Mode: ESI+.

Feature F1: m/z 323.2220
strong (>30%): 133.1013 [C10H13+] 213.1640 [C16H21+] 231.1747 147.1169 [C11H15+] 121.1013 [C9H13+] 119.0857 [C9H11+] 145.1014 [C11H13+] 95.0856 [C7H11+] 93.0700 [C7H9+] 323.2208 [C19H31O4+ (precursor)] 107.0857 [C8H11+] 81.0702 [C6H9+] 105.0701 [C8H9+] 135.1169 [C10H15+] 171.1171 [C13H15+] 91.0542 [C7H7+] 131.0858 [C10H11+] 109.1013 [C8H13+] 157.1015 [C12H13+]
medium (5-30%): 305.2113 [C19H29O3+] 85.0650 [C5H9O+] 159.1169 [C12H15+] 79.0545 [C6H7+] 109.0650 [C7H9O+] 149.0965 123.0807 [C8H11O+] 287.2009 [C19H27O2+] 189.1276
Result: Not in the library, but it fragments like 17beta-hydroxy-5beta-estran-3-one (CC12CCC3C4CCC(=O)CC4CCC3C1CCC2O) offset by +46.0055 = +CH2O2. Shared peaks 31, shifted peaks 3. So [M+H]+ of C19H30O4. The scaffold is a hypothesis. Retention time: 9.5 min.

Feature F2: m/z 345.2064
strong (>30%): 345.2063 [C21H29O4+ (precursor)] 165.0912 [C10H13O2+]
medium (5-30%): 105.0700 [C8H9+] 327.1956 [C21H27O3+] 137.0963 [C9H13O+] 121.1013 [C9H13+] 119.0857 [C9H11+] 107.0857 [C8H11+] 81.0701 [C6H9+] 309.1852 [C21H25O2+] 123.0805 [C8H11O+] 95.0856 [C7H11+] 133.0649 [C9H9O+] 211.1120 [C15H15O+] 133.1012 [C10H13+] 93.0699 [C7H9+] 125.0961 [C8H13O+] 161.0964 [C11H13O+] 313.1798 [C20H25O3+] 215.1070 [C14H15O2+] 257.1172 [C16H17O3+] 109.1014 [C8H13+] 189.1121 [C9H17O4+] 95.0494 [C6H7O+] 159.1171 [C12H15+] 253.1584 [C18H21O+] 183.1171 [C14H15+] 285.1854 [C19H25O2+]
Result: Composition C21H29O4+; not identified further. (p = 1.00). Retention time: 9.5 min.

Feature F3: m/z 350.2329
strong (>30%): 287.2006 [C19H27O2+] 315.1956 [C20H27O3+] 333.2061 [C20H29O4+] 297.1854 [C20H25O2+] 350.2382 183.1746 [C12H23O+]
medium (5-30%): 269.1903 [C19H25O+] 81.0702 [C6H9+] 215.1443 173.1329 [C13H17+] 213.1277 187.1481 [C14H19+] 95.0856 [C7H11+] 107.0856 [C8H11+] 119.0858 [C9H11+] 109.1014 [C8H13+] 145.1015 [C11H13+] 333.1694 255.1738 [C18H23O+] 287.1656 133.1016 [C10H13+] 105.0699 [C8H9+] 121.1015 [C9H13+] 159.1169 [C12H15+] 147.1171 [C11H15+] 273.1854 [C18H25O2+] 113.0961 [C7H13O+] 171.1172 [C13H15+]
Result: Ion C20H32NO4+, likely [M+NH4]+ of C20H28O4; structure open. (p = 0.97). Retention time: 9.6 min.

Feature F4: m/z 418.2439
strong (>30%): 201.1123 [C10H17O4+] 129.0547 [C6H9O3+] 111.0442 [C6H7O2+]
medium (5-30%): 147.0654 [C6H11O4+] 401.2189 183.1018 [C10H15O3+] 236.1497 [C10H22NO5+] 101.0598 [C5H9O2+] 329.1599 [C16H25O7+] 400.3077 83.0494 [C5H7O+]
weak (<5%): 255.1595 [C14H23O4+] 109.1013 81.0703 95.0857 144.1020 107.0856 85.0286 383.2267 311.1478 95.0493 133.1011 355.1902 105.0698 109.0647 93.0700 135.0805 119.0856
Result: Composition C20H36NO8+; not identified further. (p = 1.00). Retention time: 9.5 min.

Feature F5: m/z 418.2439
strong (>30%): 201.1123 [C10H17O4+] 129.0547 [C6H9O3+] 111.0442 [C6H7O2+]
medium (5-30%): 147.0653 [C6H11O4+] 183.1018 [C10H15O3+] 401.2178 [C20H33O8+] 101.0598 [C5H9O2+] 329.1598 [C16H25O7+] 83.0493 [C5H7O+]
weak (<5%): 255.1593 [C14H23O4+] 311.1495
Result: Composition C20H36NO8+; not identified further. (p = 1.00). Retention time: 9.6 min.

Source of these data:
Source given for the study: environmental samples
Mass spectrometer: Q Exactive
Study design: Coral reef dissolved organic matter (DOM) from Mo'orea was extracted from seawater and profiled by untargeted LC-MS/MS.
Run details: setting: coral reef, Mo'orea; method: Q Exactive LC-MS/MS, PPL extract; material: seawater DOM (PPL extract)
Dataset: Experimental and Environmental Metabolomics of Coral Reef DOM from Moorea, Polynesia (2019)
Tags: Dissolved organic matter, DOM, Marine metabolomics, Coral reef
